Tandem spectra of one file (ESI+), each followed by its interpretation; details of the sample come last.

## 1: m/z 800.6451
1. 57.071 | 998 C4H9+
2. 59.050 | 339 C3H7O+
3. 71.086 | 999 C5H11+
4. 85.102 | 649 C6H13+
5. 89.060 | 235
6. 97.102 | 72 C7H13+
7. 99.117 | 87 C7H15+
8. 117.091 | 95 C6H13O2+
9. 133.086 | 122
10. 686.526 | 85
ID: C42H90NO12+; most likely C42H86O12 as [M+NH4]+. No structure assigned. Confidence 0.92. tR 685 s.

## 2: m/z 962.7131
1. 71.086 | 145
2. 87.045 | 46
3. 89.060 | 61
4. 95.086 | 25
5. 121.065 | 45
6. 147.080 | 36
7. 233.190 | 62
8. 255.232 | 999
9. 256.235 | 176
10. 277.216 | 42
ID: Unassigned. tR 688 s.

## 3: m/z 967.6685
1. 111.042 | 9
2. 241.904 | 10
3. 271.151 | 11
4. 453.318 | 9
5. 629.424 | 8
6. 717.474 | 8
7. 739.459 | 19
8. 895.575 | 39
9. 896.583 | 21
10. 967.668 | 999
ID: No annotation. tR 688 s.

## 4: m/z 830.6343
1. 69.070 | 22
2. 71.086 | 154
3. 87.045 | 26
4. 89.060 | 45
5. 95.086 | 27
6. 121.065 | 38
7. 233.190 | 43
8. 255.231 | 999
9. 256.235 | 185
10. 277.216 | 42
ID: Unassigned. tR 692 s.

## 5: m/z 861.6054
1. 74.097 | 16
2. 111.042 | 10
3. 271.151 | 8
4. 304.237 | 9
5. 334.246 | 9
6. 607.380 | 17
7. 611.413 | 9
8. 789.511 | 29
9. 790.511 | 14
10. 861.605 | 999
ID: Not annotated. tR 696 s.

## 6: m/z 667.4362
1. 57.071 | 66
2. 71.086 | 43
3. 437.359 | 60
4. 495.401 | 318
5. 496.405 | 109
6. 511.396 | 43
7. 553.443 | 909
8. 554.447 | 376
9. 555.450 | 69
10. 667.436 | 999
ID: No confident match or formula. tR 698 s.

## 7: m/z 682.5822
1. 57.034 | 62 C3H5O+
2. 57.071 | 999 C4H9+
3. 58.074 | 49
4. 59.050 | 682 C3H7O+
5. 71.086 | 947 C5H11+
6. 72.089 | 55
7. 74.097 | 90
8. 85.102 | 551 C6H13+
9. 99.117 | 83 C7H15+
10. 117.091 | 166 C6H13O2+
ID: C37H80NO9+; most likely C37H76O9 as [M+NH4]+. No structure assigned. Class: Organooxygen compounds. Confidence 0.93. tR 699 s.
Ranked candidates for C37H76O9 [M+NH4]+: 0.13 CCCCCCCCCCCCCOCC(C)OCC(C)OCC(C)OCC(C)OCC(C)OCC(C)OCC(C)OCC(C)O (in silico); 0.06 CCCCCCCCCCCCCCCOCC(C)OCC(C)OCC(C)OCC(C)OCC(C)OCC(C)OCCOCCO; 0.81 not listed

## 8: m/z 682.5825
1. 57.071 | 999 C4H9+
2. 59.050 | 441 C3H7O+
3. 71.086 | 912 C5H11+
4. 74.097 | 591
5. 75.100 | 107
6. 85.102 | 600 C6H13+
7. 89.060 | 94
8. 97.102 | 69 C7H13+
9. 99.117 | 92 C7H15+
10. 117.091 | 106 C6H13O2+
ID: Ion formula C37H80NO9+; adduct and structure open. Class: Organooxygen compounds. Confidence 0.93. tR 705 s.

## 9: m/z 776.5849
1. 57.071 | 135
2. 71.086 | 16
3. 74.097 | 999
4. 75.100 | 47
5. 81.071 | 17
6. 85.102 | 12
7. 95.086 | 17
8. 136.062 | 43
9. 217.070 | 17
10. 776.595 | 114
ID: No confident match or formula. tR 714 s.

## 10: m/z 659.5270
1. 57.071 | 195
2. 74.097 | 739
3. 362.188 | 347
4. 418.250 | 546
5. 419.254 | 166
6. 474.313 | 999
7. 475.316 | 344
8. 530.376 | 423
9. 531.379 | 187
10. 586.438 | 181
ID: Not annotated. tR 726 s.

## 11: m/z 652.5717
1. 57.071 | 947 C4H9+
2. 59.050 | 703 C3H7O+
3. 69.070 | 82 C5H9+
4. 71.086 | 999 C5H11+
5. 74.097 | 139
6. 85.102 | 638 C6H13+
7. 95.086 | 102 C7H11+
8. 99.117 | 97 C7H15+
9. 117.091 | 186 C6H13O2+
10. 191.179 | 378 C14H23+
ID: C36H78NO8+; most likely C36H74O8 as [M+NH4]+. No structure assigned. Class: Organooxygen compounds. Confidence 0.95. tR 728 s.

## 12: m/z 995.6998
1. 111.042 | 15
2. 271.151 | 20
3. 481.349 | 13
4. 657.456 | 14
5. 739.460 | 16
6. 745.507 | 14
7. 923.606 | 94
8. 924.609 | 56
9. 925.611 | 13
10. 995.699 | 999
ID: No annotation. tR 729 s.

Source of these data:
Source given for the study: environmental samples
Acquired on: Q Exactive HF
Preparation in this study: Soil extracts analysed by LC-MS/MS on a Q Exactive HF in positive mode.
Study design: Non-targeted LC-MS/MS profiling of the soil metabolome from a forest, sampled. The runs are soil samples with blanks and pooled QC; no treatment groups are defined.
Material: forest soil
Setting: forest
Method: positive mode LC-MS/MS, Q Exactive HF
Title: Tuebingen Forest Soil Meta-Metabolome
